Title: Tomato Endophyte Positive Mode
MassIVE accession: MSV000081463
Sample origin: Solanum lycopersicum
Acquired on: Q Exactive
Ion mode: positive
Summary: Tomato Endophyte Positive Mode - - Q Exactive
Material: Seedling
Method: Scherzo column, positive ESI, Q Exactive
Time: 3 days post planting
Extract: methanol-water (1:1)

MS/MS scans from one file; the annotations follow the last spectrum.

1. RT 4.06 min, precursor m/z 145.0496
71.049 <29> C4H7O+ loss of C2H2O3 / 81.034 <12> C5H5O+ loss of CH2O2 + H2O / 85.029 <20> C4H5O2+ loss of C2H4O2 / 97.008 <11> / 97.028 <5> C5H5O2+ loss of CH4O2 / 99.044 <100> C5H7O2+ loss of CH2O2 / 121.966 <36> / 122.019 <65> / 127.039 <22> C6H7O3+ loss of H2O / 145.050 <17> C6H9O4+ (precursor)
2. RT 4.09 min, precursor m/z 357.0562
115.037 <5> C3H8NaO3+ / 176.992 <68> C3H7NaO5P+ / 195.003 <21> C3H9NaO6P+ / 203.053 <27> C6H12NaO6+ / 265.008 <30> C6H11NaO8P+ loss of C3H8O3 / 283.018 <5> C6H13NaO9P+ loss of C3H6O2 / 301.016 <5> / 357.056 <100> C9H19NaO11P+ (precursor)
3. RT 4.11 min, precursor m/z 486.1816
101.023 <26> C4H5O3+ / 129.055 <24> C6H9O3+ / 130.050 <24> / 131.045 <27> / 157.013 <27> C6H5O5+ / 177.033 <28> / 203.055 <100> C8H11O6+ / 231.044 <23> / 357.071 <55> / 405.104 <30> C16H21O12+ loss of C2H11NO2
4. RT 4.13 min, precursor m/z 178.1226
91.054 <20> C7H7+ loss of C4H9NO / 119.049 <38> C8H7O+ loss of C3H9N / 119.072 <2> / 134.096 <18> C9H12N+ loss of C2H4O / 150.055 <3> / 154.942 <4> / 172.953 <20> / 178.123 <100> C11H16NO+ (precursor)
5. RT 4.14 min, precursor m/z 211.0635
87.026 <21> C4H7S+ / 89.023 <16> C3H5O3+ / 93.001 <19> C2H5O2S+ / 105.037 <30> C4H9OS+ / 120.995 <98> C3H5O3S+ loss of C4H10O2 / 147.047 <17> C6H11O2S+ loss of CH2O2 + H2O / 187.917 <48> / 193.053 <100> C7H13O4S+ loss of H2O / 205.927 <46> / 211.064 <25> C7H15O5S+ (precursor)
6. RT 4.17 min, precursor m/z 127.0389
71.049 <8> C4H7O+ loss of C2O2 / 81.034 <29> C5H5O+ loss of CH2O2 / 84.045 <1> / 85.028 <2> C4H5O2+ loss of C2H2O / 97.028 <3> C5H5O2+ loss of CH2O / 99.044 <9> C5H7O2+ loss of CO / 109.028 <31> C6H5O2+ loss of H2O / 110.024 <3> / 127.039 <100> C6H7O3+ (precursor)
7. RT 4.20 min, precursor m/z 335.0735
81.034 <13> C5H5O+ / 98.984 <100> H4O4P+ / 109.028 <17> C6H5O2+ / 163.060 <5> C6H11O5+ / 173.021 <21> C3H10O6P+ / 261.037 <22> C6H14O9P+ loss of C3H6O2 / 335.074 <7> C9H20O11P+ (precursor)
8. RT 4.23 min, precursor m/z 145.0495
71.049 <25> C4H7O+ loss of C2H2O3 / 81.034 <14> C5H5O+ loss of CH2O2 + H2O / 85.029 <17> C4H5O2+ loss of C2H4O2 / 97.028 <4> C5H5O2+ loss of CH4O2 / 99.044 <100> C5H7O2+ loss of CH2O2 / 100.076 <6> / 121.966 <36> / 122.019 <19> / 127.039 <22> C6H7O3+ loss of H2O / 145.050 <18> C6H9O4+ (precursor)

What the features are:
1 (145.0496): The ion is C6H9O4+.
2 (357.0562): Ion C9H19NaO11P+, likely [M+Na]+ of C9H19O11P; structure open.
Structure candidates for C9H19O11P [M+Na]+, most likely first: 40% Glycerylphosphoinositol, O=P(O)(OCC(O)CO)OC1C(O)C(O)C(O)C(O)C1O; 5% O=P(O)(OC(CO)CO)OC1C(O)C(O)C(O)C(O)C1O (in silico); 4% O=P(O)(OCC(O)CO)OC1OC(CO)C(O)C(O)C1O; 51% other
3 (486.1816): The ion is C18H32NO14+.
4 (178.1226): The ion is C11H16NO+.
Structure candidates for C11H16NO [M]+, most likely first: 25% (2-formylphenyl)methyl-trimethylazanium, C[N+](C)(C)Cc1ccccc1C=O; 6% [(E)-2-(4-hydroxyphenyl)ethenyl]-trimethylazanium, C[N+](C)(C)C=Cc1ccc(O)cc1; 5% trimethyl(phenacyl)azanium, C[N+](C)(C)CC(=O)c1ccccc1; 4% trimethyl-(4-methylbenzoyl)azanium, Cc1ccc(C(=O)[N+](C)(C)C)cc1; 60% other
5 (211.0635): Ion C7H15O5S+, likely [M+H]+ of C7H14O5S; structure open.
6 (127.0389): The ion is C6H7O3+.
7 (335.0735): Ion C9H20O11P+, likely [M+H]+ of C9H19O11P; structure open. Class: Glycerophospholipids.
Structure candidates for C9H19O11P [M+H]+, most likely first: 39% Glycerylphosphoinositol, O=P(O)(OCC(O)CO)OC1C(O)C(O)C(O)C(O)C1O; 4% O=P(O)(OCC(O)CO)OC1OC(CO)C(O)C(O)C1O; 3% O=P(O)(OC(CO)CO)OC1C(O)C(O)C(O)C(O)C1O (in silico); 54% other
8 (145.0495): The ion is C6H9O4+.
